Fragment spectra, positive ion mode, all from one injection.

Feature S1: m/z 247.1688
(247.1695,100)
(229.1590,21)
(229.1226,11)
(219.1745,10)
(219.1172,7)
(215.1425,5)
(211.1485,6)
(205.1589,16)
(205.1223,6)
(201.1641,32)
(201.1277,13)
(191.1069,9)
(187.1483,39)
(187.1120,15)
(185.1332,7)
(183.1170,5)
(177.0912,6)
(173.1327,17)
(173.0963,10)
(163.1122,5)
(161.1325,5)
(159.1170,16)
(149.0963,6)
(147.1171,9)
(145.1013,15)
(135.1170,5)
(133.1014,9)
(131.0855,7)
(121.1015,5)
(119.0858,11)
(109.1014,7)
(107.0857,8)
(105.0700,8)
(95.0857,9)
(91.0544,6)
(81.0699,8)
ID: Composition C16H23O2+; not identified further. RT = 1075 s.
Peaks: 247.1695 precursor; 229.1590 C16H21O+ (loss of H2O); 219.1745 C15H23O+ (loss of CO); 215.1425 C15H19O+ (loss of CH4O); 211.1485 C16H19+ (loss of 2 H2O); 205.1589 C14H21O+ (loss of C2H2O); 205.1223 C13H17O2+ (loss of C3H6); 201.1641 C15H21+ (loss of CH2O2); 201.1277 C14H17O+ (loss of C2H6O); 191.1069 C12H15O2+ (loss of C4H8); 187.1483 C14H19+ (loss of C2H4O2); 187.1120 C13H15O+ (loss of C3H8O); 185.1332 C14H17+ (loss of C2H6O2); 183.1170 C14H15+ (loss of C2H8O2); 177.0912 C11H13O2+ (loss of C5H10); 173.1327 C13H17+ (loss of C3H6O2); 173.0963 C12H13O+ (loss of C4H10O); 163.1122 C11H15O+ (loss of C5H8O); 161.1325 C12H17+ (loss of C4H6O2); 159.1170 C12H15+ (loss of C4H8O2); 149.0963 C10H13O+ (loss of C6H10O); 147.1171 C11H15+; 145.1013 C11H13+; 135.1170 C10H15+; 133.1014 C10H13+; 131.0855 C10H11+; 121.1015 C9H13+; 119.0858 C9H11+; 109.1014 C8H13+; 107.0857 C8H11+; 105.0700 C8H9+; 95.0857 C7H11+; 91.0544 C7H7+; 81.0699 C6H9+

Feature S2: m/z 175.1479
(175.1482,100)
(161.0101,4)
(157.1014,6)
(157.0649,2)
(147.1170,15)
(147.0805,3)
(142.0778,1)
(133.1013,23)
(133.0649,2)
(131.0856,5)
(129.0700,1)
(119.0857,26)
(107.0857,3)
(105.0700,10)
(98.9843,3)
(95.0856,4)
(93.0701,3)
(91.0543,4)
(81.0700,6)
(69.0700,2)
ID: Composition C13H19+; not identified further. RT = 1078 s.
Candidates for C13H20O [M+H-H2O]+, with the chance of each: 2,5,5-trimethyl-1,3,6,7-tetrahydronaphthalen-2-ol, CC1(O)CC=C2C(=CCCC2(C)C)C1 (0.12); CC1=CC2=CC(O)CC(C)(C)C2CC1 (in silico) (0.03); not listed (0.85)
Peaks: 175.1482 precursor; 147.1170 C11H15+ (loss of C2H4); 133.1013 C10H13+ (loss of C3H6); 131.0856 C10H11+ (loss of C3H8); 119.0857 C9H11+ (loss of C4H8); 107.0857 C8H11+ (loss of C5H8); 105.0700 C8H9+ (loss of C5H10); 95.0856 C7H11+ (loss of C6H8); 93.0701 C7H9+ (loss of C6H10); 91.0543 C7H7+ (loss of C6H12); 81.0700 C6H9+ (loss of C7H10); 69.0700 C5H9+

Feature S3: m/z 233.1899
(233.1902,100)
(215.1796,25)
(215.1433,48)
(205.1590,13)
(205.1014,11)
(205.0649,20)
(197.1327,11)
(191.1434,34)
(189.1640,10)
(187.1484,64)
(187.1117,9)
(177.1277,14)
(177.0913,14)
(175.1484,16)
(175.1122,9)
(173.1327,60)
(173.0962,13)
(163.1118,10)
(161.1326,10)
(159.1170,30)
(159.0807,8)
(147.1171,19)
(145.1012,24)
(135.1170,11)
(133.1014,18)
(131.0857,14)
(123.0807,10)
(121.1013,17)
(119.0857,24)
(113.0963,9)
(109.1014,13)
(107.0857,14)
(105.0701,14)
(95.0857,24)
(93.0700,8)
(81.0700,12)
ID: Composition C16H25O+; not identified further. RT = 1095 s.
Peaks: 233.1902 precursor; 215.1796 C16H23+ (loss of H2O); 205.1590 C14H21O+ (loss of C2H4); 191.1434 C13H19O+ (loss of C3H6); 189.1640 C14H21+ (loss of C2H4O); 187.1484 C14H19+ (loss of C2H6O); 177.1277 C12H17O+ (loss of C4H8); 175.1484 C13H19+ (loss of C3H6O); 175.1122 C12H15O+ (loss of C4H10); 173.1327 C13H17+ (loss of C3H8O); 163.1118 C11H15O+ (loss of C5H10); 161.1326 C12H17+ (loss of C4H8O); 159.1170 C12H15+ (loss of C4H10O); 147.1171 C11H15+ (loss of C5H10O); 145.1012 C11H13+ (loss of C5H12O); 135.1170 C10H15+ (loss of C6H10O); 133.1014 C10H13+; 131.0857 C10H11+; 123.0807 C8H11O+; 121.1013 C9H13+; 119.0857 C9H11+; 113.0963 C7H13O+; 109.1014 C8H13+; 107.0857 C8H11+; 105.0701 C8H9+; 95.0857 C7H11+; 93.0700 C7H9+; 81.0700 C6H9+

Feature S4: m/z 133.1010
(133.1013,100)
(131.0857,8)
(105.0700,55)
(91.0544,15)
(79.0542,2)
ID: Composition C10H13+; not identified further. RT = 1077 s.
Peaks: 133.1013 precursor; 105.0700 C8H9+ (loss of C2H4); 91.0544 C7H7+ (loss of C3H6); 79.0542 C6H7+ (loss of C4H6)

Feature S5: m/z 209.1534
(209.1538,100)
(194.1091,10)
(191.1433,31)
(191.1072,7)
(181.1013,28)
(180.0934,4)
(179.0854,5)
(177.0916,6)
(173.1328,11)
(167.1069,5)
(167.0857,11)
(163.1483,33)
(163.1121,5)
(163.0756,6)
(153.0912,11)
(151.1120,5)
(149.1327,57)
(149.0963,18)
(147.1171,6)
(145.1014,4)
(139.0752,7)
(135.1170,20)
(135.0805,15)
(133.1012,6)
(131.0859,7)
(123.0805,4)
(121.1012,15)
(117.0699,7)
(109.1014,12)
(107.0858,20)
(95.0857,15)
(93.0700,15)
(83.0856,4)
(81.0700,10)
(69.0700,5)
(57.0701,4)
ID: Composition C13H21O2+; not identified further. RT = 1073 s.
Peaks: 209.1538 precursor; 191.1433 C13H19O+ (loss of H2O); 173.1328 C13H17+ (loss of 2 H2O); 167.1069 C10H15O2+ (loss of C3H6); 163.1483 C12H19+ (loss of CH2O2); 163.1121 C11H15O+ (loss of C2H6O); 153.0912 C9H13O2+ (loss of C4H8); 151.1120 C10H15O+ (loss of C3H6O); 149.1327 C11H17+ (loss of C2H4O2); 149.0963 C10H13O+ (loss of C3H8O); 147.1171 C11H15+ (loss of C2H6O2); 145.1014 C11H13+ (loss of C2H8O2); 139.0752 C8H11O2+ (loss of C5H10); 135.1170 C10H15+ (loss of C3H6O2); 135.0805 C9H11O+ (loss of C4H10O); 133.1012 C10H13+ (loss of C3H8O2); 131.0859 C10H11+ (loss of C3H10O2); 123.0805 C8H11O+ (loss of C5H10O); 121.1012 C9H13+ (loss of C4H8O2); 109.1014 C8H13+; 107.0858 C8H11+; 95.0857 C7H11+; 93.0700 C7H9+; 83.0856 C6H11+; 81.0700 C6H9+; 69.0700 C5H9+; 57.0701 C4H9+

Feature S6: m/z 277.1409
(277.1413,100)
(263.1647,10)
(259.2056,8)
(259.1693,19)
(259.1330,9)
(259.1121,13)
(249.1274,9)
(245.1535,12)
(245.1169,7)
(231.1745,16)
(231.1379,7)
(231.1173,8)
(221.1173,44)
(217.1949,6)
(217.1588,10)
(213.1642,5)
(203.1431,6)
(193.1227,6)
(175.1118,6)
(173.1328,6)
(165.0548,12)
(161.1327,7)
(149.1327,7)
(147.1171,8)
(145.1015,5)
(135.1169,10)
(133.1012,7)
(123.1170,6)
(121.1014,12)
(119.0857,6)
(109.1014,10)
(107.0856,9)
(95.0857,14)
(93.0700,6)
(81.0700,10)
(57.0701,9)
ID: Composition C14H22NaO4+; not identified further. Another ion of the same compound would help confirm this. RT = 1082 s.
Peaks: 277.1413 precursor; 221.1173 C13H17O3+ (loss of CH5NaO); 203.1431 C14H19O+ (loss of H3NaO3); 193.1227 C12H17O2+ (loss of C2H5NaO2); 175.1118 C12H15O+; 173.1328 C13H17+; 165.0548 C9H9O3+; 161.1327 C12H17+; 149.1327 C11H17+; 147.1171 C11H15+; 145.1015 C11H13+; 135.1169 C10H15+; 133.1012 C10H13+; 123.1170 C9H15+; 121.1014 C9H13+; 119.0857 C9H11+; 109.1014 C8H13+; 107.0856 C8H11+; 95.0857 C7H11+; 93.0700 C7H9+; 81.0700 C6H9+; 57.0701 C4H9+

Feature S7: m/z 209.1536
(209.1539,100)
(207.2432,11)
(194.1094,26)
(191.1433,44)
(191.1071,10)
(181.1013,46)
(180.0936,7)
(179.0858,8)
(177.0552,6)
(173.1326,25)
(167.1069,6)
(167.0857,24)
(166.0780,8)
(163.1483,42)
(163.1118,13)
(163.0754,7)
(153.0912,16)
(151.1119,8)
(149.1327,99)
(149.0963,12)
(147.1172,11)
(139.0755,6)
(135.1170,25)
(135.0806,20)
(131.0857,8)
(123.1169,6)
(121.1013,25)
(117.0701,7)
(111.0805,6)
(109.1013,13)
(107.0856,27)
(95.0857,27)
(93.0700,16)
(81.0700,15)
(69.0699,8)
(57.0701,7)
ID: Composition C13H21O2+; not identified further. RT = 1084 s.
Peaks: 209.1539 precursor; 191.1433 C13H19O+ (loss of H2O); 173.1326 C13H17+ (loss of 2 H2O); 167.1069 C10H15O2+ (loss of C3H6); 163.1483 C12H19+ (loss of CH2O2); 163.1118 C11H15O+ (loss of C2H6O); 153.0912 C9H13O2+ (loss of C4H8); 151.1119 C10H15O+ (loss of C3H6O); 149.1327 C11H17+ (loss of C2H4O2); 149.0963 C10H13O+ (loss of C3H8O); 147.1172 C11H15+ (loss of C2H6O2); 139.0755 C8H11O2+ (loss of C5H10); 135.1170 C10H15+ (loss of C3H6O2); 135.0806 C9H11O+ (loss of C4H10O); 131.0857 C10H11+ (loss of C3H10O2); 123.1169 C9H15+ (loss of C4H6O2); 121.1013 C9H13+ (loss of C4H8O2); 111.0805 C7H11O+ (loss of C6H10O); 109.1013 C8H13+; 107.0856 C8H11+; 95.0857 C7H11+; 93.0700 C7H9+; 81.0700 C6H9+; 69.0699 C5H9+; 57.0701 C4H9+

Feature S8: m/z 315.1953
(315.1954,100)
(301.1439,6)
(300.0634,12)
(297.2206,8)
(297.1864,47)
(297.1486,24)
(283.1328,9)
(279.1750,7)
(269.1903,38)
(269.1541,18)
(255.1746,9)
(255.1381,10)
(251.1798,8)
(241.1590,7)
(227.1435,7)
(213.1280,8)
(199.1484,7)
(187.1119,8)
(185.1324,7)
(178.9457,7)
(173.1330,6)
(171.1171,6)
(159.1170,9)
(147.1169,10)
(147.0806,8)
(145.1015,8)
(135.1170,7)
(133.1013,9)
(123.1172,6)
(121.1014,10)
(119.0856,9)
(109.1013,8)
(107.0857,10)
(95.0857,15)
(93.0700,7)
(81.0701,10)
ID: Composition C20H27O3+; not identified further. RT = 1073 s.
Peaks: 315.1954 precursor; 297.1864 C20H25O2+ (loss of H2O); 279.1750 C20H23O+ (loss of 2 H2O); 269.1903 C19H25O+ (loss of CH2O2); 269.1541 C18H21O2+ (loss of C2H6O); 255.1746 C18H23O+ (loss of C2H4O2); 255.1381 C17H19O2+ (loss of C3H8O); 251.1798 C19H23+ (loss of CH2O2 + H2O); 241.1590 C17H21O+ (loss of C3H6O2); 227.1435 C16H19O+ (loss of C4H8O2); 213.1280 C15H17O+; 199.1484 C15H19+; 187.1119 C13H15O+; 185.1324 C14H17+; 173.1330 C13H17+; 171.1171 C13H15+; 159.1170 C12H15+; 147.1169 C11H15+; 147.0806 C10H11O+; 145.1015 C11H13+; 135.1170 C10H15+; 133.1013 C10H13+; 123.1172 C9H15+; 121.1014 C9H13+; 119.0856 C9H11+; 109.1013 C8H13+; 107.0857 C8H11+; 95.0857 C7H11+; 93.0700 C7H9+; 81.0701 C6H9+

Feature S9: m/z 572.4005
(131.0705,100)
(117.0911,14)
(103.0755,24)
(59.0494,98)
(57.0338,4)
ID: C27H58NO11+; most likely C27H54O11 as [M+NH4]+. No structure assigned. RT = 1079 s.
Candidates for C27H54O11 [M+NH4]+, with the chance of each: CC(O)COC(C)COC(C)COC(C)COC(C)COC(C)COC(C)COC(C)COC(C)C(=O)O (in silico) (0.10); CC(O)COC(C)COC(C)COC(C)C(=O)OC(C)COC(C)COC(C)COC(C)COC(C)CO (0.08); CC(O)COC(C)COC(C)COC(C)COC(C)COC(C)COC(C)COC(C)COCCC(=O)O (0.07); not listed (0.75)
Peaks: 131.0705 C6H11O3+; 117.0911 C6H13O2+; 103.0755 C5H11O2+; 59.0494 C3H7O+; 57.0338 C3H5O+

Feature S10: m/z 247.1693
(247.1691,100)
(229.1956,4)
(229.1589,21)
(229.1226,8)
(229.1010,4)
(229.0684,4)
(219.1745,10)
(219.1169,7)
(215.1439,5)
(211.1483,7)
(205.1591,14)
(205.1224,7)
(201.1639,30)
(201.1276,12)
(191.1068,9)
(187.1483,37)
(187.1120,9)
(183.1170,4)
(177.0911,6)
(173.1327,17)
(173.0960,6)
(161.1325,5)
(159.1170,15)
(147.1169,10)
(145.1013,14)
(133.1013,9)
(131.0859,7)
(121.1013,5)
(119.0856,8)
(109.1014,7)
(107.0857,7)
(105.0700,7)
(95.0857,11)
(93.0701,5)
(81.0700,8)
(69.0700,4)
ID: Composition C16H23O2+; not identified further. RT = 1089 s.
Peaks: 247.1691 precursor; 229.1589 C16H21O+ (loss of H2O); 219.1745 C15H23O+ (loss of CO); 215.1439 C15H19O+ (loss of CH4O); 211.1483 C16H19+ (loss of 2 H2O); 205.1591 C14H21O+ (loss of C2H2O); 205.1224 C13H17O2+ (loss of C3H6); 201.1639 C15H21+ (loss of CH2O2); 201.1276 C14H17O+ (loss of C2H6O); 191.1068 C12H15O2+ (loss of C4H8); 187.1483 C14H19+ (loss of C2H4O2); 187.1120 C13H15O+ (loss of C3H8O); 183.1170 C14H15+ (loss of C2H8O2); 177.0911 C11H13O2+ (loss of C5H10); 173.1327 C13H17+ (loss of C3H6O2); 173.0960 C12H13O+ (loss of C4H10O); 161.1325 C12H17+ (loss of C4H6O2); 159.1170 C12H15+ (loss of C4H8O2); 147.1169 C11H15+; 145.1013 C11H13+; 133.1013 C10H13+; 131.0859 C10H11+; 121.1013 C9H13+; 119.0856 C9H11+; 109.1014 C8H13+; 107.0857 C8H11+; 105.0700 C8H9+; 95.0857 C7H11+; 93.0701 C7H9+; 81.0700 C6H9+; 69.0700 C5H9+

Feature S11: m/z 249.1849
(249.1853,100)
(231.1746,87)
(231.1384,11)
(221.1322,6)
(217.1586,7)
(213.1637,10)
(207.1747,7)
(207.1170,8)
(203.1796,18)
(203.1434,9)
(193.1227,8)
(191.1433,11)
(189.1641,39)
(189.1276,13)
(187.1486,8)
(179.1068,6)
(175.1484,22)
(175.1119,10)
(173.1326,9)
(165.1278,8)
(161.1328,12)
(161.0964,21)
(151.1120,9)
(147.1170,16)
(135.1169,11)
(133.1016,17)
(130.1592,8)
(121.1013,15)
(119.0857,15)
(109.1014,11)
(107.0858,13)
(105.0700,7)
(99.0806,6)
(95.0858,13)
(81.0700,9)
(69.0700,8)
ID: C16H25O2+; most likely C16H24O2 as [M+H]+. No structure assigned. RT = 1101 s.
Peaks: 249.1853 precursor; 231.1746 C16H23O+ (loss of H2O); 217.1586 C15H21O+ (loss of CH4O); 213.1637 C16H21+ (loss of 2 H2O); 207.1747 C14H23O+ (loss of C2H2O); 203.1796 C15H23+ (loss of CH2O2); 203.1434 C14H19O+ (loss of C2H6O); 193.1227 C12H17O2+ (loss of C4H8); 191.1433 C13H19O+ (loss of C3H6O); 189.1641 C14H21+ (loss of C2H4O2); 189.1276 C13H17O+ (loss of C3H8O); 187.1486 C14H19+ (loss of C2H6O2); 179.1068 C11H15O2+ (loss of C5H10); 175.1484 C13H19+ (loss of C3H6O2); 175.1119 C12H15O+ (loss of C4H10O); 173.1326 C13H17+ (loss of C3H8O2); 165.1278 C11H17O+ (loss of C5H8O); 161.1328 C12H17+ (loss of C4H8O2); 161.0964 C11H13O+ (loss of C5H12O); 151.1120 C10H15O+ (loss of C6H10O); 147.1170 C11H15+; 135.1169 C10H15+; 133.1016 C10H13+; 121.1013 C9H13+; 119.0857 C9H11+; 109.1014 C8H13+; 107.0858 C8H11+; 105.0700 C8H9+; 99.0806 C6H11O+; 95.0858 C7H11+; 81.0700 C6H9+; 69.0700 C5H9+

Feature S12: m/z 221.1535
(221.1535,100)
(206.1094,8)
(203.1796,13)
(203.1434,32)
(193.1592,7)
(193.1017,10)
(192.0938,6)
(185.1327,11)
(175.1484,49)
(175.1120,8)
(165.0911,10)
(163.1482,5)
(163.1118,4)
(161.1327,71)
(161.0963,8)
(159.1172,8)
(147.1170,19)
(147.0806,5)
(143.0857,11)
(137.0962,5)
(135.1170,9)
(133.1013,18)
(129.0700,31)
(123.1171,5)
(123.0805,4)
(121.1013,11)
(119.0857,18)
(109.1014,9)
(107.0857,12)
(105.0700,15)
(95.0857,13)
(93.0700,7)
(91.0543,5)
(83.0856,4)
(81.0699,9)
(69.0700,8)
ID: Composition C14H21O2+; not identified further. RT = 1092 s.
Peaks: 221.1535 precursor; 203.1434 C14H19O+ (loss of H2O); 193.1592 C13H21O+ (loss of CO); 185.1327 C14H17+ (loss of 2 H2O); 175.1484 C13H19+ (loss of CH2O2); 175.1120 C12H15O+ (loss of C2H6O); 165.0911 C10H13O2+ (loss of C4H8); 163.1482 C12H19+ (loss of C2H2O2); 163.1118 C11H15O+ (loss of C3H6O); 161.1327 C12H17+ (loss of C2H4O2); 161.0963 C11H13O+ (loss of C3H8O); 159.1172 C12H15+ (loss of C2H6O2); 147.1170 C11H15+ (loss of C3H6O2); 147.0806 C10H11O+ (loss of C4H10O); 143.0857 C11H11+ (loss of C3H10O2); 137.0962 C9H13O+ (loss of C5H8O); 135.1170 C10H15+ (loss of C4H6O2); 133.1013 C10H13+ (loss of C4H8O2); 123.1171 C9H15+ (loss of C5H6O2); 123.0805 C8H11O+ (loss of C6H10O); 121.1013 C9H13+; 119.0857 C9H11+; 109.1014 C8H13+; 107.0857 C8H11+; 105.0700 C8H9+; 95.0857 C7H11+; 93.0700 C7H9+; 91.0543 C7H7+; 83.0856 C6H11+; 81.0699 C6H9+; 69.0700 C5H9+

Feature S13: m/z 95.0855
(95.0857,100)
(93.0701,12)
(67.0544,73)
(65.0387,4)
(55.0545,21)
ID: Composition C7H11+; not identified further. RT = 1097 s.
Peaks: 95.0857 precursor; 67.0544 C5H7+ (loss of C2H4); 65.0387 C5H5+ (loss of C2H6); 55.0545 C4H7+ (loss of C3H4)

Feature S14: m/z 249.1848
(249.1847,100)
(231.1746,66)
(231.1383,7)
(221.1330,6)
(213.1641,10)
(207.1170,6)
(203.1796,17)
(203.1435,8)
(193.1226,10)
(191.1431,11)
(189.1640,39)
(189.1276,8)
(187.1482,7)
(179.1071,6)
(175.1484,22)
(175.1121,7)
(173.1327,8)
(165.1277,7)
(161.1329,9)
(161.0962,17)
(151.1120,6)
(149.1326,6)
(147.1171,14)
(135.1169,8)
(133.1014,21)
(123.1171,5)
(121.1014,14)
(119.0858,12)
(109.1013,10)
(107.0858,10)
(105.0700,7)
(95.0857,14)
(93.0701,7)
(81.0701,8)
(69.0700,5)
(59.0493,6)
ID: Composition C16H25O2+; not identified further. RT = 1112 s.
Peaks: 249.1847 precursor; 231.1746 C16H23O+ (loss of H2O); 213.1641 C16H21+ (loss of 2 H2O); 203.1796 C15H23+ (loss of CH2O2); 203.1435 C14H19O+ (loss of C2H6O); 193.1226 C12H17O2+ (loss of C4H8); 191.1431 C13H19O+ (loss of C3H6O); 189.1640 C14H21+ (loss of C2H4O2); 189.1276 C13H17O+ (loss of C3H8O); 187.1482 C14H19+ (loss of C2H6O2); 179.1071 C11H15O2+ (loss of C5H10); 175.1484 C13H19+ (loss of C3H6O2); 175.1121 C12H15O+ (loss of C4H10O); 173.1327 C13H17+ (loss of C3H8O2); 165.1277 C11H17O+ (loss of C5H8O); 161.1329 C12H17+ (loss of C4H8O2); 161.0962 C11H13O+ (loss of C5H12O); 151.1120 C10H15O+ (loss of C6H10O); 149.1326 C11H17+; 147.1171 C11H15+; 135.1169 C10H15+; 133.1014 C10H13+; 123.1171 C9H15+; 121.1014 C9H13+; 119.0858 C9H11+; 109.1013 C8H13+; 107.0858 C8H11+; 105.0700 C8H9+; 95.0857 C7H11+; 93.0701 C7H9+; 81.0701 C6H9+; 69.0700 C5H9+; 59.0493 C3H7O+

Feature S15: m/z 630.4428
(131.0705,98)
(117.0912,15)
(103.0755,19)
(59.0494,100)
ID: C30H64NO12+; most likely C30H60O12 as [M+NH4]+. No structure assigned. RT = 1104 s.
Candidates for C30H60O12 [M+NH4]+, with the chance of each: CC(O)COC(C)COC(C)COC(C)COC(C)COC(C)COC(C)COC(C)COC(C)COC(C)C(=O)O (in silico) (0.11); CC(O)COC(C)COC(C)COC(C)COC(C)COC(C)COC(C)COC(C)COC(C)COCCC(=O)O (0.04); not listed (0.85)
Peaks: 131.0705 C6H11O3+; 117.0912 C6H13O2+; 103.0755 C5H11O2+; 59.0494 C3H7O+

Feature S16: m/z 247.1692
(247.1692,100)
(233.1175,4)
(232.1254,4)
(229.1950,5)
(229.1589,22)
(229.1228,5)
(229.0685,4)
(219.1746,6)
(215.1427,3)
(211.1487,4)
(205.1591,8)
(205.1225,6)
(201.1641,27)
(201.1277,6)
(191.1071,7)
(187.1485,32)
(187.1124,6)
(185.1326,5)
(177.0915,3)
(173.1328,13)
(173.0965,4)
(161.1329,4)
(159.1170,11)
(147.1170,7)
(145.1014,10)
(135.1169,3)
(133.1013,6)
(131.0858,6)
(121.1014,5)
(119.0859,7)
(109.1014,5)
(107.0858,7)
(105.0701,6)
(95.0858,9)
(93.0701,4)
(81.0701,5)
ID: Composition C16H23O2+; not identified further. RT = 1104 s.
Peaks: 247.1692 precursor; 229.1589 C16H21O+ (loss of H2O); 219.1746 C15H23O+ (loss of CO); 215.1427 C15H19O+ (loss of CH4O); 211.1487 C16H19+ (loss of 2 H2O); 205.1591 C14H21O+ (loss of C2H2O); 205.1225 C13H17O2+ (loss of C3H6); 201.1641 C15H21+ (loss of CH2O2); 201.1277 C14H17O+ (loss of C2H6O); 191.1071 C12H15O2+ (loss of C4H8); 187.1485 C14H19+ (loss of C2H4O2); 187.1124 C13H15O+ (loss of C3H8O); 185.1326 C14H17+ (loss of C2H6O2); 177.0915 C11H13O2+ (loss of C5H10); 173.1328 C13H17+ (loss of C3H6O2); 173.0965 C12H13O+ (loss of C4H10O); 161.1329 C12H17+ (loss of C4H6O2); 159.1170 C12H15+ (loss of C4H8O2); 147.1170 C11H15+; 145.1014 C11H13+; 135.1169 C10H15+; 133.1013 C10H13+; 131.0858 C10H11+; 121.1014 C9H13+; 119.0859 C9H11+; 109.1014 C8H13+; 107.0858 C8H11+; 105.0701 C8H9+; 95.0858 C7H11+; 93.0701 C7H9+; 81.0701 C6H9+

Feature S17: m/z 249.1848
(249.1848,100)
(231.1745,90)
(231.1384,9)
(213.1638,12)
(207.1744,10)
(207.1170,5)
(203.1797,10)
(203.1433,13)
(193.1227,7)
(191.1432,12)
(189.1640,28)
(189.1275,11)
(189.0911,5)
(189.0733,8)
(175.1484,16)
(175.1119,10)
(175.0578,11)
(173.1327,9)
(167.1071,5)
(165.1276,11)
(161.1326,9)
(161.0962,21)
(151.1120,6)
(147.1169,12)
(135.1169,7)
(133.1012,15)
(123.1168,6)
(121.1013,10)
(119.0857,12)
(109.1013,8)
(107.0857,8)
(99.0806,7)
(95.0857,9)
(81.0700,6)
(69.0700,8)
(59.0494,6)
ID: C16H25O2+; most likely C16H24O2 as [M+H]+. No structure assigned. RT = 1079 s.
Peaks: 249.1848 precursor; 231.1745 C16H23O+ (loss of H2O); 213.1638 C16H21+ (loss of 2 H2O); 207.1744 C14H23O+ (loss of C2H2O); 203.1797 C15H23+ (loss of CH2O2); 203.1433 C14H19O+ (loss of C2H6O); 193.1227 C12H17O2+ (loss of C4H8); 191.1432 C13H19O+ (loss of C3H6O); 189.1640 C14H21+ (loss of C2H4O2); 189.1275 C13H17O+ (loss of C3H8O); 175.1484 C13H19+ (loss of C3H6O2); 175.1119 C12H15O+ (loss of C4H10O); 173.1327 C13H17+ (loss of C3H8O2); 167.1071 C10H15O2+ (loss of C6H10); 165.1276 C11H17O+ (loss of C5H8O); 161.1326 C12H17+ (loss of C4H8O2); 161.0962 C11H13O+ (loss of C5H12O); 151.1120 C10H15O+ (loss of C6H10O); 147.1169 C11H15+; 135.1169 C10H15+; 133.1012 C10H13+; 123.1168 C9H15+; 121.1013 C9H13+; 119.0857 C9H11+; 109.1013 C8H13+; 107.0857 C8H11+; 99.0806 C6H11O+; 95.0857 C7H11+; 81.0700 C6H9+; 69.0700 C5H9+; 59.0494 C3H7O+

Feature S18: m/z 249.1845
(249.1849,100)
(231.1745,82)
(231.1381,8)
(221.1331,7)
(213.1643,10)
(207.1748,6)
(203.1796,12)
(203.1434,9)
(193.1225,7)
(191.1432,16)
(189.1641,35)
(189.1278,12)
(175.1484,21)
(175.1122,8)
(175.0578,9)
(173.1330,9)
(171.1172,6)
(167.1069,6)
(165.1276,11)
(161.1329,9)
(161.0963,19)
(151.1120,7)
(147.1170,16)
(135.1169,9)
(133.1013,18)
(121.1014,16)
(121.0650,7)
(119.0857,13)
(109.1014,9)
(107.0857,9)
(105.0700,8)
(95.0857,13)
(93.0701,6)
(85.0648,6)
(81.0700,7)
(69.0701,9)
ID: C16H25O2+; most likely C16H24O2 as [M+H]+. No structure assigned. RT = 1090 s.
Peaks: 249.1849 precursor; 231.1745 C16H23O+ (loss of H2O); 213.1643 C16H21+ (loss of 2 H2O); 207.1748 C14H23O+ (loss of C2H2O); 203.1796 C15H23+ (loss of CH2O2); 203.1434 C14H19O+ (loss of C2H6O); 193.1225 C12H17O2+ (loss of C4H8); 191.1432 C13H19O+ (loss of C3H6O); 189.1641 C14H21+ (loss of C2H4O2); 189.1278 C13H17O+ (loss of C3H8O); 175.1484 C13H19+ (loss of C3H6O2); 175.1122 C12H15O+ (loss of C4H10O); 173.1330 C13H17+ (loss of C3H8O2); 171.1172 C13H15+ (loss of C3H10O2); 167.1069 C10H15O2+ (loss of C6H10); 165.1276 C11H17O+ (loss of C5H8O); 161.1329 C12H17+ (loss of C4H8O2); 161.0963 C11H13O+ (loss of C5H12O); 151.1120 C10H15O+ (loss of C6H10O); 147.1170 C11H15+; 135.1169 C10H15+; 133.1013 C10H13+; 121.1014 C9H13+; 121.0650 C8H9O+; 119.0857 C9H11+; 109.1014 C8H13+; 107.0857 C8H11+; 105.0700 C8H9+; 95.0857 C7H11+; 93.0701 C7H9+; 85.0648 C5H9O+; 81.0700 C6H9+; 69.0701 C5H9+

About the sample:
MS platform: Q Exactive HF
Study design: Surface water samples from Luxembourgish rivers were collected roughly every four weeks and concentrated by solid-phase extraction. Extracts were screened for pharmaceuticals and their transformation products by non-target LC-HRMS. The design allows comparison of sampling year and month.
Material: river surface water
Method: LC-HRMS Q Exactive HF, positive mode
Extract: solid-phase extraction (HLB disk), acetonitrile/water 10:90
Setting: river, Luxembourg monitoring
Data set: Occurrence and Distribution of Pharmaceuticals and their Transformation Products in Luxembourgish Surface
